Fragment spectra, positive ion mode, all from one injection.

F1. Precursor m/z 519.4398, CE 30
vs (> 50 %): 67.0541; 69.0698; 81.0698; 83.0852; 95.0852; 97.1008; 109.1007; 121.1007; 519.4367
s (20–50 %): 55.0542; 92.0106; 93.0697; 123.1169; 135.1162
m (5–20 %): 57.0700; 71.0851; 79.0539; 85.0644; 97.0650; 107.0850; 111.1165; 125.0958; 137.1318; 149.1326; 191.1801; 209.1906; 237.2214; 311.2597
Composition C33H59O4+; not identified further. Likely class: Glycerolipids. RT = 23.6 min.
Assigned peaks: 519.4367: C33H59O4+ precursor | 237.2214: C16H29O+ | 149.1326: C11H17+ | 137.1318: C10H17+ | 135.1162: C10H15+ | 125.0958: C8H13O+ | 123.1169: C9H15+ | 121.1007: C9H13+ | 111.1165: C8H15+ | 109.1007: C8H13+ | 107.0850: C8H11+ | 97.1008: C7H13+ | 97.0650: C6H9O+ | 95.0852: C7H11+ | 93.0697: C7H9+ | 85.0644: C5H9O+ | 83.0852: C6H11+ | 81.0698: C6H9+ | 79.0539: C6H7+ | 71.0851: C5H11+ | 69.0698: C5H9+ | 67.0541: C5H7+ | 57.0700: C4H9+ | 55.0542: C4H7+

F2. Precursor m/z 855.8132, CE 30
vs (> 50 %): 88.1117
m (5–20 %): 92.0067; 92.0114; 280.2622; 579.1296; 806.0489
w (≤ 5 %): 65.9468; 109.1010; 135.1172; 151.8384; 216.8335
Unknown. RT = 23.7 min

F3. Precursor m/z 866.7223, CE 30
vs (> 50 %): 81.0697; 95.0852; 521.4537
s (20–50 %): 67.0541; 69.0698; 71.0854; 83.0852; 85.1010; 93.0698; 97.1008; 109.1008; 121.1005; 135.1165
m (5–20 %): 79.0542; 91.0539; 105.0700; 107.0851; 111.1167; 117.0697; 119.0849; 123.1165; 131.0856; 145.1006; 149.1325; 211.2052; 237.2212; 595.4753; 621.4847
C55H92O6, [M+NH4]+: TG 52:7 or an isomer (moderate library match). RT = 23.8 min.
Assigned peaks: 621.4847: C41H65O4+ | 521.4537: C33H61O4+ | 237.2212: C16H29O+ | 211.2052: C14H27O+ | 149.1325: C11H17+ | 145.1006: C11H13+ | 135.1165: C10H15+ | 131.0856: C10H11+ | 123.1165: C9H15+ | 121.1005: C9H13+ | 119.0849: C9H11+ | 117.0697: C9H9+ | 111.1167: C8H15+ | 109.1008: C8H13+ | 107.0851: C8H11+ | 105.0700: C8H9+ | 97.1008: C7H13+ | 95.0852: C7H11+ | 93.0698: C7H9+ | 91.0539: C7H7+

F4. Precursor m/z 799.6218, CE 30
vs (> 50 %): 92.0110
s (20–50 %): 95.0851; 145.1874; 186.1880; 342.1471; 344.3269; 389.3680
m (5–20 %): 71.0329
Best ion formula, uncertain: C48H88KO6+. RT = 23.8 min.
Assigned peaks: 95.0851: C7H11+

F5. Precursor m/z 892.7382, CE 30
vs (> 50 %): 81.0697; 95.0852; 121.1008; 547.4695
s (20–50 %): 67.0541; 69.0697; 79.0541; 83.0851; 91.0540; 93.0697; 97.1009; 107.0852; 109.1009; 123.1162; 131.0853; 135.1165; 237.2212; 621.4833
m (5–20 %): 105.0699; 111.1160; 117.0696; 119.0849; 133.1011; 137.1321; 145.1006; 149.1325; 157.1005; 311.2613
[M+NH4]+ of TG 54:8, C57H94O6 (rule-based lipid annotation). RT = 23.8 min.
Assigned peaks: 547.4695: C35H63O4+ | 237.2212: C16H29O+ | 157.1005: C12H13+ | 149.1325: C11H17+ | 145.1006: C11H13+ | 137.1321: C10H17+ | 135.1165: C10H15+ | 133.1011: C10H13+ | 131.0853: C10H11+ | 123.1162: C9H15+ | 121.1008: C9H13+ | 119.0849: C9H11+ | 117.0696: C9H9+ | 111.1160: C8H15+ | 109.1009: C8H13+ | 107.0852: C8H11+ | 105.0699: C8H9+ | 97.1009: C7H13+ | 95.0852: C7H11+ | 93.0697: C7H9+ | 91.0540: C7H7+ | 83.0851: C6H11+ | 81.0697: C6H9+ | 79.0541: C6H7+ | 69.0697: C5H9+ | 67.0541: C5H7+

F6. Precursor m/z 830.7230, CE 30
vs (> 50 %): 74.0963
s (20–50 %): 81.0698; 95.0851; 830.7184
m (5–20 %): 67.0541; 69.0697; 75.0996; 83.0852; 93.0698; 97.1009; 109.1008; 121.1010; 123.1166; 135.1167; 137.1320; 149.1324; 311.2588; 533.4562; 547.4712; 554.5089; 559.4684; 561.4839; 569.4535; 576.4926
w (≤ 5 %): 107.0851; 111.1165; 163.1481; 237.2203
Composition C52H96NO6+; not identified further. RT = 24.0 min.
Assigned peaks: 830.7184: C52H96NO6+ precursor | 547.4712: C35H63O4+ | 533.4562: C34H61O4+ | 237.2203: C16H29O+ | 149.1324: C11H17+ | 137.1320: C10H17+ | 135.1167: C10H15+ | 123.1166: C9H15+ | 121.1010: C9H13+ | 111.1165: C8H15+ | 109.1008: C8H13+ | 107.0851: C8H11+ | 97.1009: C7H13+ | 95.0851: C7H11+ | 93.0698: C7H9+ | 83.0852: C6H11+ | 81.0698: C6H9+ | 69.0697: C5H9+ | 67.0541: C5H7+

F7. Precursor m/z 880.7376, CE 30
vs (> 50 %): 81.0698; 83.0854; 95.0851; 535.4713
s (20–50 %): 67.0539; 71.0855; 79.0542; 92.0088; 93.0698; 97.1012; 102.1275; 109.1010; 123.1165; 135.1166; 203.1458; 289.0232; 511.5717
Composition C56H98NO6+; not identified further. RT = 24.1 min.
Assigned peaks: 535.4713: C34H63O4+ | 135.1166: C10H15+ | 123.1165: C9H15+ | 109.1010: C8H13+ | 97.1012: C7H13+ | 95.0851: C7H11+ | 93.0698: C7H9+ | 83.0854: C6H11+ | 81.0698: C6H9+ | 79.0542: C6H7+ | 71.0855: C5H11+ | 67.0539: C5H7+

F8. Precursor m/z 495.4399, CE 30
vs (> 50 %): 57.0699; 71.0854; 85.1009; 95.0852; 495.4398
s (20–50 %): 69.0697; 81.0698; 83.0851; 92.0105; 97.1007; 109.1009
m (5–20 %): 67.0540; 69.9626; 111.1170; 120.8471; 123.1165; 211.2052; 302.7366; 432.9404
Composition C31H59O4+; not identified further. RT = 24.1 min.
Assigned peaks: 495.4398: C31H59O4+ precursor | 211.2052: C14H27O+ | 123.1165: C9H15+ | 111.1170: C8H15+ | 109.1009: C8H13+ | 97.1007: C7H13+ | 95.0852: C7H11+ | 85.1009: C6H13+ | 83.0851: C6H11+ | 81.0698: C6H9+ | 71.0854: C5H11+ | 69.0697: C5H9+ | 67.0540: C5H7+ | 57.0699: C4H9+

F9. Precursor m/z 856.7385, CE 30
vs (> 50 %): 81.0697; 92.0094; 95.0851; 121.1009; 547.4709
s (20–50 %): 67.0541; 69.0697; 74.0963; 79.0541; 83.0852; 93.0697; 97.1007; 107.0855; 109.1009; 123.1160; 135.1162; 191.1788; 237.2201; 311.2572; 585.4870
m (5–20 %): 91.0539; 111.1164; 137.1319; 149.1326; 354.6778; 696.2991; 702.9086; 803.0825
Composition C54H98NO6+; not identified further. RT = 24.1 min.
Assigned peaks: 585.4870: C38H65O4+ | 547.4709: C35H63O4+ | 311.2572: C19H35O3+ | 237.2201: C16H29O+ | 191.1788: C14H23+ | 149.1326: C11H17+ | 137.1319: C10H17+ | 135.1162: C10H15+ | 123.1160: C9H15+ | 121.1009: C9H13+ | 111.1164: C8H15+ | 109.1009: C8H13+ | 107.0855: C8H11+ | 97.1007: C7H13+ | 95.0851: C7H11+ | 93.0697: C7H9+ | 91.0539: C7H7+ | 83.0852: C6H11+ | 81.0697: C6H9+ | 79.0541: C6H7+ | 69.0697: C5H9+ | 67.0541: C5H7+

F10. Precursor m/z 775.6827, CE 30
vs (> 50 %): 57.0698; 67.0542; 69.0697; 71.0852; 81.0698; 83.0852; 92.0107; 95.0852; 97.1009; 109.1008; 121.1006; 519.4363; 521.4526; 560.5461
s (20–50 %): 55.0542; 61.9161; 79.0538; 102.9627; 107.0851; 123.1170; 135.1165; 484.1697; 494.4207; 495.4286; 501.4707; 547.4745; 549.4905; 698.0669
Likely formula C49H90O6 ([M+H]+, ion C49H91O6+). RT = 24.2 min.
Assigned peaks: 135.1165: C10H15+ | 123.1170: C9H15+ | 121.1006: C9H13+ | 109.1008: C8H13+ | 107.0851: C8H11+ | 97.1009: C7H13+ | 95.0852: C7H11+ | 83.0852: C6H11+ | 81.0698: C6H9+ | 79.0538: C6H7+ | 71.0852: C5H11+ | 69.0697: C5H9+ | 67.0542: C5H7+ | 57.0698: C4H9+ | 55.0542: C4H7+

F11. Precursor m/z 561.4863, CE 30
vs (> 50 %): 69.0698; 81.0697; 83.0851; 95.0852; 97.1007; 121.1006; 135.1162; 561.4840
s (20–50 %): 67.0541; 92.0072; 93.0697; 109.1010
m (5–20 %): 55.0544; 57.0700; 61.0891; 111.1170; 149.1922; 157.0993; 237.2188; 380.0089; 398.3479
Composition C36H65O4+; not identified further. RT = 24.4 min.
Assigned peaks: 561.4840: C36H65O4+ precursor | 135.1162: C10H15+ | 121.1006: C9H13+ | 111.1170: C8H15+ | 109.1010: C8H13+ | 97.1007: C7H13+ | 95.0852: C7H11+ | 93.0697: C7H9+ | 83.0851: C6H11+ | 81.0697: C6H9+ | 69.0698: C5H9+ | 67.0541: C5H7+ | 57.0700: C4H9+ | 55.0544: C4H7+

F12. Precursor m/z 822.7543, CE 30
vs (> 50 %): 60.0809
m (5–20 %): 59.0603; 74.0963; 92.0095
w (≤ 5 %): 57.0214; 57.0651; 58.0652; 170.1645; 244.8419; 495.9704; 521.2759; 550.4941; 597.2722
Composition C51H100NO6+; not identified further. RT = 24.5 min

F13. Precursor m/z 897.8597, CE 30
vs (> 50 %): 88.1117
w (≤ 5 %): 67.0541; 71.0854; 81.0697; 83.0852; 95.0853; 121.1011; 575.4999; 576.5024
Unassigned. RT = 24.5 min

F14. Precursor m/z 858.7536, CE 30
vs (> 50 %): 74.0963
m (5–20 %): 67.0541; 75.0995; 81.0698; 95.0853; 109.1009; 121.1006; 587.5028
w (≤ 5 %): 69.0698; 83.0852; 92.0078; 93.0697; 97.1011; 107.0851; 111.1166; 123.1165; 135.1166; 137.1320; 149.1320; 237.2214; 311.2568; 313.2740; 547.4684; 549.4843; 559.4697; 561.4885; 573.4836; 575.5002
Composition C54H100NO6+; not identified further. RT = 24.6 min.
Assigned peaks: 587.5028: C38H67O4+ | 311.2568: C19H35O3+ | 121.1006: C9H13+ | 109.1009: C8H13+ | 97.1011: C7H13+ | 95.0853: C7H11+ | 83.0852: C6H11+ | 81.0698: C6H9+ | 69.0698: C5H9+ | 67.0541: C5H7+

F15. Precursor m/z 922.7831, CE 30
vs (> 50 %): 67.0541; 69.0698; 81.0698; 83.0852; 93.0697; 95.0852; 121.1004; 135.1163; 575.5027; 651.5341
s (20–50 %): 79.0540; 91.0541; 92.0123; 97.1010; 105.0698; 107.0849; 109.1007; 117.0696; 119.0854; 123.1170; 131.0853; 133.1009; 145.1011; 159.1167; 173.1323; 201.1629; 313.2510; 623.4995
Composition C59H104NO6+; not identified further. RT = 24.6 min.
Assigned peaks: 651.5341: C43H71O4+ | 575.5027: C37H67O4+ | 313.2510: C22H33O+ | 201.1629: C15H21+ | 173.1323: C13H17+ | 159.1167: C12H15+ | 145.1011: C11H13+ | 135.1163: C10H15+ | 133.1009: C10H13+ | 131.0853: C10H11+ | 123.1170: C9H15+ | 121.1004: C9H13+ | 119.0854: C9H11+ | 117.0696: C9H9+ | 109.1007: C8H13+ | 107.0849: C8H11+ | 105.0698: C8H9+ | 97.1010: C7H13+ | 95.0852: C7H11+ | 93.0697: C7H9+ | 91.0541: C7H7+ | 83.0852: C6H11+ | 81.0698: C6H9+ | 79.0540: C6H7+ | 69.0698: C5H9+ | 67.0541: C5H7+

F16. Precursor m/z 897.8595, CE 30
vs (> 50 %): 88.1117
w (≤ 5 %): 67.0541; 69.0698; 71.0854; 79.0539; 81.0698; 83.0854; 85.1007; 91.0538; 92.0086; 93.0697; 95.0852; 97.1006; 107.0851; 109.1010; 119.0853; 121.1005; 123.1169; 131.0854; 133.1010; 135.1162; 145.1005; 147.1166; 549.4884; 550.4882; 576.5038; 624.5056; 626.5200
No annotation. RT = 24.7 min

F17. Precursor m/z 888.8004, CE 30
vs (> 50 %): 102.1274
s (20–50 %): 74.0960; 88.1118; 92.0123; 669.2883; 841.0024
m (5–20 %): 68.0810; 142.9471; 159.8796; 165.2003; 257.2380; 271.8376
Composition C56H106NO6+; not identified further. RT = 24.7 min

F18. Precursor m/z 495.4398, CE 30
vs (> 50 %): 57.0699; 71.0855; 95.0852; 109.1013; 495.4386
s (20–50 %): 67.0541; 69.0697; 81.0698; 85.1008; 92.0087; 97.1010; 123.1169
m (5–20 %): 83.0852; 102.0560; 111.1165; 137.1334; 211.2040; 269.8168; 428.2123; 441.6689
Composition C31H59O4+; not identified further. RT = 24.8 min.
Assigned peaks: 495.4386: C31H59O4+ precursor | 123.1169: C9H15+ | 111.1165: C8H15+ | 109.1013: C8H13+ | 97.1010: C7H13+ | 95.0852: C7H11+ | 85.1008: C6H13+ | 83.0852: C6H11+ | 81.0698: C6H9+ | 71.0855: C5H11+ | 69.0697: C5H9+ | 67.0541: C5H7+ | 57.0699: C4H9+

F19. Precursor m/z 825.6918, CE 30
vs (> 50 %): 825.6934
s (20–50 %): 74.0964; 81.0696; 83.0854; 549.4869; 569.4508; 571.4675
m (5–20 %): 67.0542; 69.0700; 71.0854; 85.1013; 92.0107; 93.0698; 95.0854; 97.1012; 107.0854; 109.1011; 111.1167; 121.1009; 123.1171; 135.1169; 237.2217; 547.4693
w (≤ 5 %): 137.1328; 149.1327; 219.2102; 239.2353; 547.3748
Likely formula C51H94O6 ([M+Na]+, ion C51H94NaO6+). RT = 24.9 min.
Assigned peaks: 825.6934: C51H94NaO6+ precursor | 571.4675: C35H64NaO4+ | 569.4508: C35H62NaO4+ | 549.4869: C35H65O4+ | 237.2217: C16H29O+ | 219.2102: C16H27+ | 149.1327: C11H17+ | 137.1328: C10H17+ | 135.1169: C10H15+ | 123.1171: C9H15+ | 121.1009: C9H13+ | 111.1167: C8H15+ | 109.1011: C8H13+ | 107.0854: C8H11+ | 97.1012: C7H13+ | 95.0854: C7H11+ | 93.0698: C7H9+ | 85.1013: C6H13+ | 83.0854: C6H11+ | 81.0696: C6H9+ | 71.0854: C5H11+ | 69.0700: C5H9+ | 67.0542: C5H7+

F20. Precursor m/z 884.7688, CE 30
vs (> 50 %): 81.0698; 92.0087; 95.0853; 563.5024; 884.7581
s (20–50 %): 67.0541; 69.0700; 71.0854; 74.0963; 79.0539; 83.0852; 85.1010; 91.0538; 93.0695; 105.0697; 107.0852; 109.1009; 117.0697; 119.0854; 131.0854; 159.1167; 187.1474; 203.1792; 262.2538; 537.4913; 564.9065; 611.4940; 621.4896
Composition C56H102NO6+; not identified further. RT = 25.1 min.
Assigned peaks: 884.7581: C56H102NO6+ precursor | 563.5024: C36H67O4+ | 203.1792: C15H23+ | 187.1474: C14H19+ | 159.1167: C12H15+ | 131.0854: C10H11+ | 119.0854: C9H11+ | 117.0697: C9H9+ | 109.1009: C8H13+ | 107.0852: C8H11+ | 105.0697: C8H9+ | 95.0853: C7H11+ | 93.0695: C7H9+ | 91.0538: C7H7+ | 85.1010: C6H13+ | 83.0852: C6H11+ | 81.0698: C6H9+ | 79.0539: C6H7+ | 71.0854: C5H11+ | 69.0700: C5H9+ | 67.0541: C5H7+

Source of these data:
Species: Mus musculus
Instrument: Thermo Q Exactive Orbitrap
Strain: 3T3-L1
Genotype: Bckdha knockout
Material: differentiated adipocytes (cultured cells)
Dose: 100 uM
Treatment: iso-FA 16:0[D7] tracer
Cobalamin: 500 nM
Time: 96 h
Project: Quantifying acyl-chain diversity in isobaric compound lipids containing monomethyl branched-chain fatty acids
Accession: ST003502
